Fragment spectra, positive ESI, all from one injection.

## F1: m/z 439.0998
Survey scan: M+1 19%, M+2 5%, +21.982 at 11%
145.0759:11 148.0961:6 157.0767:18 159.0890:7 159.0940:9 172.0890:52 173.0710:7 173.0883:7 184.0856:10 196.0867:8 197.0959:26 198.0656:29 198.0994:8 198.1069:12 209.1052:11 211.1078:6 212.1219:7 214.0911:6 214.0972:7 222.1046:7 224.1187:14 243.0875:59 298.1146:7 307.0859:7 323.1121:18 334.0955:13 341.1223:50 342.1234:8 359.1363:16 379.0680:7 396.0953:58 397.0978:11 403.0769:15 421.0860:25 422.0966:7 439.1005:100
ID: Likely formula C17H19N4O8P ([M+H]+, ion C17H20N4O8P+). (p = 0.93). RT 4.5 min. Collision energy 15.
Fragment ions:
- 145.0759 C9H9N2+
- 148.0961 C6H14NO3+
- 157.0767 C10H9N2+
- 173.0710 C10H9N2O+
- 196.0867 C12H10N3+
- 211.1078 C10H15N2O3+
- 214.0972 C12H12N3O+
- 307.0859 C14H16N2O4P+
- 334.0955 C15H17N3O4P+
- 359.1363 C17H19N4O5+
- 379.0680 C16H16N2O7P+
- 396.0953 C16H19N3O7P+
- 422.0966 C17H19N4O7P+•
- 439.1005 precursor

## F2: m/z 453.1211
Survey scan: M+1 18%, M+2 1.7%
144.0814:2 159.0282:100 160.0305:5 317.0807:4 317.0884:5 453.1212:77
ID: Likely formula C16H22N4O10 ([M+Na]+, ion C16H22N4NaO10+). (p = 0.96). RT 3.2 min. Collision energy 15.

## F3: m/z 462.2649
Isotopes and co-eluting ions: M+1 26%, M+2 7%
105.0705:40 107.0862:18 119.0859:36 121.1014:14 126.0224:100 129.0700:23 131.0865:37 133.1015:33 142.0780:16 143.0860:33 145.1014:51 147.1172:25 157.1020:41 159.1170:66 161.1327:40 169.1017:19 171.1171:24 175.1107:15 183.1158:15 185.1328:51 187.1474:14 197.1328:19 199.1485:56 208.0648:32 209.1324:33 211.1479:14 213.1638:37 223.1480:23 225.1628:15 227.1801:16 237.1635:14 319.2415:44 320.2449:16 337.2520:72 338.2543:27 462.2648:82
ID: Level 3: related to FA 22:6 amide of taurine, with +C2H2 (+26.0157 Da). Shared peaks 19, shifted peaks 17. Ion C26H40NO4S+, neutral C26H39NO4S. Probably C2H2 more (two carbons and a double bond); the site is not known. The scaffold is a hypothesis. RT 10.4 min. Collision energy 15.
Fragment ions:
- 105.0705 C8H9+
- 107.0862 C8H11+
- 119.0859 C9H11+
- 121.1014 C9H13+
- 126.0224 C2H8NO3S+
- 129.0700 C10H9+
- 131.0865 C10H11+
- 133.1015 C10H13+
- 143.0860 C11H11+
- 145.1014 C11H13+
- 147.1172 C11H15+
- 157.1020 C12H13+
- 159.1170 C12H15+
- 161.1327 C12H17+
- 169.1017 C13H13+
- 171.1171 C13H15+
- 183.1158 C14H15+
- 185.1328 C14H17+
- 187.1474 C14H19+
- 197.1328 C15H17+
- 199.1485 C15H19+
- 209.1324 C16H17+
- 211.1479 C16H19+
- 213.1638 C16H21+
- 223.1480 C17H19+
- 225.1628 C17H21+
- 227.1801 C17H23+
- 237.1635 C18H21+
- 319.2415 C24H31+
- 337.2520 C24H33O+
- 462.2648 precursor

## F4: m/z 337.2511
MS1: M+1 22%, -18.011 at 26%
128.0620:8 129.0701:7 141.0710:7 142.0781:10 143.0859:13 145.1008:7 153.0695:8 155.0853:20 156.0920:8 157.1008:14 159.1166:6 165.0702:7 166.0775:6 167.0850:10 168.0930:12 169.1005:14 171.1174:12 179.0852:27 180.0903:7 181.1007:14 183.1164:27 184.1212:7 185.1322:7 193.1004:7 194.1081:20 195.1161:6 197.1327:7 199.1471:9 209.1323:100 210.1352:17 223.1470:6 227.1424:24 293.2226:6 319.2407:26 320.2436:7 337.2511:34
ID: Tentative composition C24H33O+. May be an in-source fragment. (p = 0.77). RT 10.9 min. Collision energy 15.
Fragment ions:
- 129.0701 C10H9+
- 141.0710 C11H9+
- 143.0859 C11H11+
- 145.1008 C11H13+
- 153.0695 C12H9+
- 155.0853 C12H11+
- 157.1008 C12H13+
- 159.1166 C12H15+
- 165.0702 C13H9+
- 167.0850 C13H11+
- 168.0930 C13H12+•
- 169.1005 C13H13+
- 171.1174 C13H15+
- 179.0852 C14H11+
- 181.1007 C14H13+
- 183.1164 C14H15+
- 185.1322 C14H17+
- 193.1004 C15H13+
- 194.1081 C15H14+•
- 195.1161 C15H15+
- 197.1327 C15H17+
- 199.1471 C15H19+
- 209.1323 C16H17+
- 223.1470 C17H19+
- 227.1424 C16H19O+
- 319.2407 C24H31+
- 337.2511 precursor

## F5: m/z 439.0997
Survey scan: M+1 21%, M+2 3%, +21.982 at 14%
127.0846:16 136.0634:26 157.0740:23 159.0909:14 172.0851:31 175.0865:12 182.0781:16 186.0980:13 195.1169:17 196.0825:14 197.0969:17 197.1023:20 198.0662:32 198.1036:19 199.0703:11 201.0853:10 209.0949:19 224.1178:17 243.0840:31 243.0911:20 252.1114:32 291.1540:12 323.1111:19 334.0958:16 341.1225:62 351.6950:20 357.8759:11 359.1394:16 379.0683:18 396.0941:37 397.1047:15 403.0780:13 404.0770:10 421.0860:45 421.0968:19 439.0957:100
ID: Not annotated. RT 3.9 min. Collision energy 15.

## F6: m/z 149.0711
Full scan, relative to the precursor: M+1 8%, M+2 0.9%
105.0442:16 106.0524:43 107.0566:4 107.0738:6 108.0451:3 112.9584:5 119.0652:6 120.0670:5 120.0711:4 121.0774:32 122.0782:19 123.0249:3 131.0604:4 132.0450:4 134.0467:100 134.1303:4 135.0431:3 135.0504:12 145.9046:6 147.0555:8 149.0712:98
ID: Likely formula C8H8N2O ([M+H]+, ion C8H9N2O+). (p = 0.95). RT 8.3 min. Collision energy 15.
Fragment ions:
- 105.0442 C6H5N2+
- 106.0524 C6H6N2+•
- 121.0774 C7H9N2+
- 132.0450 C8H6NO+
- 134.0467 C7H6N2O+•
- 149.0712 precursor
Chance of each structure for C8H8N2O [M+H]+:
- 5-methyl-1,3-dihydrobenzimidazol-2-one, Cc1ccc2[nH]c(=O)[nH]c2c1: 0.50
- 4-methyl-1,3-dihydrobenzimidazol-2-one, Cc1cccc2[nH]c(=O)[nH]c12: 0.09
- not listed: 0.41

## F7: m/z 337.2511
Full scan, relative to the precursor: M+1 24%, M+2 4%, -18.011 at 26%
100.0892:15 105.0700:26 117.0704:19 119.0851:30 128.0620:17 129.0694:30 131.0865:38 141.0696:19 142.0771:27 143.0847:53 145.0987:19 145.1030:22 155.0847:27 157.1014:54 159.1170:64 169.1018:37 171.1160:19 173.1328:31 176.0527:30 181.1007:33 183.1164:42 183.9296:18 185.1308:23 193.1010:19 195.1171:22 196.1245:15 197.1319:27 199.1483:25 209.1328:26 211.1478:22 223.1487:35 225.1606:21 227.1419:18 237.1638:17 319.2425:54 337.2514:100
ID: Tentative composition C24H33O+. (p = 0.56). RT 11.2 min. Collision energy 15.
Fragment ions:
- 105.0700 C8H9+
- 117.0704 C9H9+
- 119.0851 C9H11+
- 128.0620 C10H8+•
- 129.0694 C10H9+
- 131.0865 C10H11+
- 141.0696 C11H9+
- 142.0771 C11H10+•
- 143.0847 C11H11+
- 155.0847 C12H11+
- 157.1014 C12H13+
- 159.1170 C12H15+
- 169.1018 C13H13+
- 171.1160 C13H15+
- 173.1328 C13H17+
- 181.1007 C14H13+
- 183.1164 C14H15+
- 193.1010 C15H13+
- 195.1171 C15H15+
- 196.1245 C15H16+•
- 197.1319 C15H17+
- 199.1483 C15H19+
- 209.1328 C16H17+
- 211.1478 C16H19+
- 223.1487 C17H19+
- 227.1419 C16H19O+
- 237.1638 C18H21+
- 319.2425 C24H31+
- 337.2514 precursor

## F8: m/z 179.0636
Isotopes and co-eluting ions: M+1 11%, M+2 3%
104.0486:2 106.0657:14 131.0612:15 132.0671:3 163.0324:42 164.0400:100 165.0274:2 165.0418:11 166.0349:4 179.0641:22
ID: Tentative composition C9H11N2S+. (p = 0.50). RT 6.6 min. Collision energy 15.
Fragment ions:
- 106.0657 C7H8N+
- 131.0612 C8H7N2+
- 163.0324 C8H7N2S+
- 164.0400 C8H8N2S+•
- 179.0641 precursor

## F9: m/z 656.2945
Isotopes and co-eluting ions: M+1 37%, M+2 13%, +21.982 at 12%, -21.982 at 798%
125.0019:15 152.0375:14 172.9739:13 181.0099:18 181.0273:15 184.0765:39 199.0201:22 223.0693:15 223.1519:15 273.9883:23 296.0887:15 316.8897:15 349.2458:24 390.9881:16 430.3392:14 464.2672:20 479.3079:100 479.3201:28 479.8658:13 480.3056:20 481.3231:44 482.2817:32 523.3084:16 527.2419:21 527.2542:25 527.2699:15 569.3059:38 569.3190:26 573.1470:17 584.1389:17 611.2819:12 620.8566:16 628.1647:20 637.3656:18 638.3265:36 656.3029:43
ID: Not annotated. RT 12.0 min. Collision energy 15.

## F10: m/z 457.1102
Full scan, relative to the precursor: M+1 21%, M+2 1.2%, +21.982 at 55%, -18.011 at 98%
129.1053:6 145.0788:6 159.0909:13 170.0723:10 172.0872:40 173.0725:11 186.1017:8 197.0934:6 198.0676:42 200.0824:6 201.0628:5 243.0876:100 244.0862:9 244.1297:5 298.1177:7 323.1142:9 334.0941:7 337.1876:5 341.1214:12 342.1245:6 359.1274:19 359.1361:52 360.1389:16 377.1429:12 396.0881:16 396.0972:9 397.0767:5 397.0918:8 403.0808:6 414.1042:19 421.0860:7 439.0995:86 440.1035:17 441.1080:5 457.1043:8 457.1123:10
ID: Likely formula C17H21N4O9P ([M+H]+, ion C17H22N4O9P+). Class: Pteridines and derivatives. (p = 0.95). RT 6.2 min. Collision energy 15.
Fragment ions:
- 159.0909 C10H11N2+
- 172.0872 C10H10N3+
- 244.1297 C10H18N3O4+
- 298.1177 C16H16N3O3+
- 359.1361 C17H19N4O5+
- 396.0972 C16H19N3O7P+
- 397.0918 C15H18N4O7P+
- 403.0808 C17H16N4O6P+
- 414.1042 C16H21N3O8P+
- 439.0995 C17H20N4O8P+
- 457.1123 precursor
Chance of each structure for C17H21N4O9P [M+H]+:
- flavin mononucleotide, Cc1cc2nc3c(O)nc(=O)nc-3n(CC(O)C(O)C(O)COP(=O)(O)O)c2cc1C: 0.29
- Cc1cc2nc3c(=O)[nH]c(=O)nc-3n(CC(O)C(O)C(CO)OP(=O)(O)O)c2cc1C: 0.06
- Cc1ccc2c(nc3c(=O)[nH]c(=O)nc-3n2CC(O)C(O)C(O)COP(=O)(O)O)c1C: 0.06
- Cc1cc2nc3c(=O)[nH]c(=O)nc-3n(CC(O)C(OP(=O)(O)O)C(O)CO)c2cc1C: 0.06
- Cc1cc2nc3c(=O)n(P(=O)(O)O)c(=O)nc-3n(CC(O)C(O)C(O)CO)c2cc1C: 0.05
- not listed: 0.48

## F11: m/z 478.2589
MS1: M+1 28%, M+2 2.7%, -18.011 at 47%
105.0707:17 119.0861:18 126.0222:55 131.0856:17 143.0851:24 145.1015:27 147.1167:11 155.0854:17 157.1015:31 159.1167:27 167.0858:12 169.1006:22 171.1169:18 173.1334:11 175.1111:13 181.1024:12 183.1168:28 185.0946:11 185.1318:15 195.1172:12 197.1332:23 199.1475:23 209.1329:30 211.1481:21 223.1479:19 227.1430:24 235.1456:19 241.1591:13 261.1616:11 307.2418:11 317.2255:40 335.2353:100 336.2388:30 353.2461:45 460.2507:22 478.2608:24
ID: Composition C26H40NO5S+; not identified further. (p = 1.00). RT 10.6 min. Collision energy 15.
Fragment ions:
- 105.0707 C8H9+
- 119.0861 C9H11+
- 126.0222 C2H8NO3S+
- 131.0856 C10H11+
- 143.0851 C11H11+
- 145.1015 C11H13+
- 147.1167 C11H15+
- 155.0854 C12H11+
- 157.1015 C12H13+
- 159.1167 C12H15+
- 167.0858 C13H11+
- 169.1006 C13H13+
- 171.1169 C13H15+
- 173.1334 C13H17+
- 175.1111 C12H15O+
- 181.1024 C14H13+
- 183.1168 C14H15+
- 185.1318 C14H17+
- 195.1172 C15H15+
- 197.1332 C15H17+
- 199.1475 C15H19+
- 209.1329 C16H17+
- 211.1481 C16H19+
- 223.1479 C17H19+
- 227.1430 C16H19O+
- 241.1591 C17H21O+
- 307.2418 C23H31+
- 317.2255 C24H29+
- 335.2353 C24H31O+
- 353.2461 C24H33O2+
- 460.2507 C26H38NO4S+
- 478.2608 precursor

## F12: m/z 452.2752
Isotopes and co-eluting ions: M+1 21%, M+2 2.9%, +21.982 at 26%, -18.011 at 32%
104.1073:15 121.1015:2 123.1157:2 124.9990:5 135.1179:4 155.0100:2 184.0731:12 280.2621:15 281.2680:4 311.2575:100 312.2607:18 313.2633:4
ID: Composition C21H43NO7P+; not identified further. (p = 1.00). RT 12.4 min. Collision energy 15.
Fragment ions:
- 104.1073 C5H14NO+
- 124.9990 C2H6O4P+
- 184.0731 C5H15NO4P+
- 280.2621 C18H34NO+
- 311.2575 C19H35O3+

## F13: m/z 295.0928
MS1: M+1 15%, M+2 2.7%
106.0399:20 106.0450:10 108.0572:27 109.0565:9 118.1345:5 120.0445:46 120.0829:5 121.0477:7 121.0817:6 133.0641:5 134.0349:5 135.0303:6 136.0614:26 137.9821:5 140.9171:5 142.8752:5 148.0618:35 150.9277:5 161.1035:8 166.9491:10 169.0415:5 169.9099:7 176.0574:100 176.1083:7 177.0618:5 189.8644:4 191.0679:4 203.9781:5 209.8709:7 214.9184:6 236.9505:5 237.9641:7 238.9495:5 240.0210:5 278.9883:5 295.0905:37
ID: Composition C14H11N6O2+; not identified further. (p = 0.97). RT 5.6 min. Collision energy 15.
Fragment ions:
- 106.0399 C5H4N3+
- 120.0445 C7H6NO+
- 134.0349 C6H4N3O+
- 135.0303 C5H3N4O+
- 136.0614 C5H6N5+
- 148.0618 C6H6N5+
- 176.0574 C7H6N5O+
- 191.0679 C7H7N6O+
Chance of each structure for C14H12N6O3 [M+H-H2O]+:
- Pteroic acid, Nc1nc(O)c2nc(CNc3ccc(C(=O)O)cc3)cnc2n1: 0.30
- not listed: 0.70

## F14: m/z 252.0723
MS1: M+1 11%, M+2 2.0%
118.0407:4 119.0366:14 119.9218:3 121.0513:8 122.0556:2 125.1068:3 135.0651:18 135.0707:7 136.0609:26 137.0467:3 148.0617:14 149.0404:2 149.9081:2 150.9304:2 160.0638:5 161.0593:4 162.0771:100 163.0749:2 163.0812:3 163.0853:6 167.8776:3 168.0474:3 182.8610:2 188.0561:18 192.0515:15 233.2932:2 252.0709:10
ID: Likely formula C9H9N5O4 ([M+H]+, ion C9H10N5O4+). (p = 0.97). RT 4.3 min. Collision energy 15.
Fragment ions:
- 118.0407 C6H4N3+
- 121.0513 C5H5N4+
- 162.0771 C7H8N5+
- 188.0561 C8H6N5O+
- 192.0515 C7H6N5O2+
- 252.0709 precursor
Chance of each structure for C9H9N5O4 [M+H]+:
- 2-(9H-purin-6-ylamino)butanedioic acid, O=C(O)CC(Nc1ncnc2[nH]cnc12)C(=O)O: 0.32
- O=C(O)CC(N=c1ncnc2[nH][nH]cc1-2)C(=O)O (in silico): 0.04
- not listed: 0.64

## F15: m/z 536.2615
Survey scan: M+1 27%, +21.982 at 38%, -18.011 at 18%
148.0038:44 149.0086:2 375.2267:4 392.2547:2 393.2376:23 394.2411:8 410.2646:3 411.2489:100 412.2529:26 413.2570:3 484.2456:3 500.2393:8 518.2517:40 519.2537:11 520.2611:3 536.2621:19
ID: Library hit: CC(CCC(=O)NCCS(=O)(=O)O)C1CCC2C3C(O)CC4CC(=O)CCC4(C)C3CC(O)C12C; C26H43NO7S; [M+Na]+. RT 10.6 min. Collision energy 15.
Fragment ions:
- 411.2489 C24H36NaO4+
- 536.2621 precursor

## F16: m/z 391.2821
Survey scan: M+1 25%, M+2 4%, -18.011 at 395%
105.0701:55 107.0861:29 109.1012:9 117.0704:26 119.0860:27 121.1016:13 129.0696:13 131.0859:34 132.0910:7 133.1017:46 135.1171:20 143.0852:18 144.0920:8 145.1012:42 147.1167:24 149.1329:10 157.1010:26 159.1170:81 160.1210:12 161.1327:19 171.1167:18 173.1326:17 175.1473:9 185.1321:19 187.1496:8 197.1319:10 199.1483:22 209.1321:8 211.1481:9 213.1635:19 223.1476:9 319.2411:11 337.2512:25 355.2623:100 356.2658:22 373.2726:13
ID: Likely formula C24H38O4 ([M+H]+, ion C24H39O4+). Class: Steroids and steroid derivatives. (p = 0.78). RT 11.2 min. Collision energy 15.
Fragment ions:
- 105.0701 C8H9+
- 107.0861 C8H11+
- 109.1012 C8H13+
- 117.0704 C9H9+
- 119.0860 C9H11+
- 121.1016 C9H13+
- 129.0696 C10H9+
- 131.0859 C10H11+
- 133.1017 C10H13+
- 135.1171 C10H15+
- 143.0852 C11H11+
- 145.1012 C11H13+
- 147.1167 C11H15+
- 149.1329 C11H17+
- 157.1010 C12H13+
- 159.1170 C12H15+
- 161.1327 C12H17+
- 171.1167 C13H15+
- 173.1326 C13H17+
- 175.1473 C13H19+
- 185.1321 C14H17+
- 187.1496 C14H19+
- 197.1319 C15H17+
- 199.1483 C15H19+
- 209.1321 C16H17+
- 211.1481 C16H19+
- 213.1635 C16H21+
- 319.2411 C24H31+
- 337.2512 C24H33O+
- 355.2623 C24H35O2+
- 373.2726 C24H37O3+
Chance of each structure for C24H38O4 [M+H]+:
- CC(CCC(=O)O)C1CCC2C3CC(=O)C4CC(O)CCC4(C)C3CCC12C: 0.09
- 3beta,7beta-Dihydroxychol-5-en-24-oic Acid, CC(CCC(=O)O)C1CCC2C3C(O)C=C4CC(O)CCC4(C)C3CCC12C: 0.05
- not listed: 0.86

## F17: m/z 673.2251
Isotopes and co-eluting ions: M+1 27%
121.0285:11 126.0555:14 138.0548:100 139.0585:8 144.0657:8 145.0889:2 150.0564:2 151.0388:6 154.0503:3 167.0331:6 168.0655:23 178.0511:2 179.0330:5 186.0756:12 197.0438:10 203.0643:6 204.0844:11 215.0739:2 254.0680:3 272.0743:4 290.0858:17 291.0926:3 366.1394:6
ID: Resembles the [M+H-H2O]+ spectrum of 6'-SLN (CC(=O)NC1C(O)OC(CO)C(OC2OC(COC3(C(=O)O)CC(O)C(NC(C)=O)C(C(O)C(O)CO)O3)C(O)C(O)C2O)C1O, m/z 657.2349); the precursor differs by +O. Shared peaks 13, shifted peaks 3. That gives C25H41N2O19+. Reads as an extra oxygen (hydroxylated or oxidized form). The link is tentative. RT 11.1 min. Collision energy 15.
Fragment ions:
- 121.0285 C7H5O2+
- 126.0555 C6H8NO2+
- 138.0548 C7H8NO2+
- 144.0657 C6H10NO3+
- 151.0388 C8H7O3+
- 154.0503 C7H8NO3+
- 167.0331 C8H7O4+
- 168.0655 C8H10NO3+
- 179.0330 C9H7O4+
- 186.0756 C8H12NO4+
- 197.0438 C9H9O5+
- 290.0858 C11H16NO8+
- 366.1394 C14H24NO10+

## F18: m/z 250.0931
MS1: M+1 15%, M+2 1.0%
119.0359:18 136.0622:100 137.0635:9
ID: Composition C10H12N5O3+; not identified further. Another ion of the same compound would help confirm this. (p = 0.92). RT 3.2 min. Collision energy 15.
Fragment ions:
- 119.0359 C5H3N4+
- 136.0622 C5H6N5+

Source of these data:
Mass spectrometer: Waters SYNAPT G2-S
